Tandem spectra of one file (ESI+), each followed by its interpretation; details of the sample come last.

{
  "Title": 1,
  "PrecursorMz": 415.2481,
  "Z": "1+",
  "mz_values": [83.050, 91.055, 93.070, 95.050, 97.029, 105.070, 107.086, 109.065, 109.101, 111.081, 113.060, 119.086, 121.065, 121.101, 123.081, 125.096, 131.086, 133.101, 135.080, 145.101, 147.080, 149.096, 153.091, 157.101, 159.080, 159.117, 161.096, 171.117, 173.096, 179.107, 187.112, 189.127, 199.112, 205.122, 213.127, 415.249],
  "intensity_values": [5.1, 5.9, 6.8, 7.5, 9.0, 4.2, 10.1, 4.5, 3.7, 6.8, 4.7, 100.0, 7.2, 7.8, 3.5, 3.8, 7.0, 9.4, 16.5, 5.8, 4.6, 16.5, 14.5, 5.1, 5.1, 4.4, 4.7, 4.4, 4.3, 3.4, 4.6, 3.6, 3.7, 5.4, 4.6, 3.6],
  "ion": ["C5H7O+", "C7H7+", "C7H9+", "C6H7O+", "C5H5O2+", "C8H9+", "C8H11+", "C7H9O+", "", "C7H11O+", "C6H9O2+", "C9H11+", "C8H9O+", "", "", "", "C10H11+", "", "", "", "C10H11O+", "", "C9H13O2+", "C12H13+", "C11H11O+", "C12H15+", "C11H13O+", "C13H15+", "C12H13O+", "", "C13H15O+", "", "", "C13H17O2+", "C15H17O+", "C25H35O5+ precursor"]
}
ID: C25H35O5+; most likely C25H34O5 as [M+H]+. No structure assigned. RT = 9.7 min

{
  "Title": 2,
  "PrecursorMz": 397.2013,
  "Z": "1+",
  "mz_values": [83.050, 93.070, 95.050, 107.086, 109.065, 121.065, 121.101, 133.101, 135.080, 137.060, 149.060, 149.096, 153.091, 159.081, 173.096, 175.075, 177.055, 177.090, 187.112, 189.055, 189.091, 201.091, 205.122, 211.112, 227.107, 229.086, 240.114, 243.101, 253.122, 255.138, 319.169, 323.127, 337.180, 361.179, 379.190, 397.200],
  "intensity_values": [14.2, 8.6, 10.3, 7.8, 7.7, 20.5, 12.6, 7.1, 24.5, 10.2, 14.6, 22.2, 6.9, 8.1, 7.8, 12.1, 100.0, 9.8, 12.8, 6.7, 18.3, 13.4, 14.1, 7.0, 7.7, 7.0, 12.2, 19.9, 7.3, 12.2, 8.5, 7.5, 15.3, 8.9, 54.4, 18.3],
  "ion": ["C5H7O+", "C7H9+", "C6H7O+", "C8H11+", "C7H9O+", "C8H9O+", "", "", "", "C8H9O2+", "C9H9O2+", "", "C9H13O2+", "C11H11O+", "C12H13O+", "C11H11O2+", "C10H9O3+", "", "C13H15O+", "C11H9O3+", "C12H13O2+", "C13H13O2+", "C13H17O2+", "C15H15O+", "C15H15O2+", "C14H13O3+", "C16H16O2+•", "C15H15O3+", "C17H17O2+", "C17H19O2+", "C22H23O2+ loss of C2H6O3", "C20H19O4+ loss of C4H10O", "C22H25O3+ loss of C2H4O2", "C24H25O3+ loss of 2 H2O", "C24H27O4+ loss of H2O", "C24H29O5+ precursor"]
}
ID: Ion formula C24H29O5+; adduct and structure open. RT = 9.7 min

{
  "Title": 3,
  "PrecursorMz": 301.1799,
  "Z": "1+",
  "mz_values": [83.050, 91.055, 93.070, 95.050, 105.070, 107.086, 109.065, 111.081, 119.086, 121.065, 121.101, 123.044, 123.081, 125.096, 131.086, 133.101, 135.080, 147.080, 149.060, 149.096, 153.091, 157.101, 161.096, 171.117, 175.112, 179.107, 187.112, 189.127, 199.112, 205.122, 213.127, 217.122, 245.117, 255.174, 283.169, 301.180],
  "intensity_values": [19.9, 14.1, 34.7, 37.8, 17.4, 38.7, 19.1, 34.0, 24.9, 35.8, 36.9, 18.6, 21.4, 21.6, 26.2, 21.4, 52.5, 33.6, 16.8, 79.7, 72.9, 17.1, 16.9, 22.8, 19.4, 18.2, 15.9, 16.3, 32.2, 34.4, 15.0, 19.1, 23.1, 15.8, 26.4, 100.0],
  "ion": ["C5H7O+", "C7H7+", "C7H9+", "C6H7O+", "C8H9+", "C8H11+", "C7H9O+", "C7H11O+", "C9H11+", "C8H9O+", "", "C7H7O2+", "", "C8H13O+", "C10H11+", "", "", "C10H11O+", "C9H9O2+", "", "C9H13O2+", "C12H13+", "C11H13O+", "C13H15+", "C12H15O+", "C11H15O2+", "C13H15O+", "C13H17O+", "C14H15O+", "C13H17O2+ loss of C6H8O", "C15H17O+ loss of C4H8O2", "C14H17O2+ loss of C5H8O", "C15H17O3+ loss of C4H8", "C18H23O+ loss of CH2O2", "C19H23O2+ loss of H2O", "C19H25O3+ precursor"]
}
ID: Ion formula C19H25O3+; adduct and structure open. RT = 9.7 min

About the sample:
Study organism: Bacillariophyta
Mass spectrometer: Q Exactive
Study design: The design appears to include several culture groups (coded 1, 2 and C) with blanks and a pooled QC.
Preparation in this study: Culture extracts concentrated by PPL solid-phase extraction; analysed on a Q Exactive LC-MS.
Extract: PPL solid-phase extraction
Project: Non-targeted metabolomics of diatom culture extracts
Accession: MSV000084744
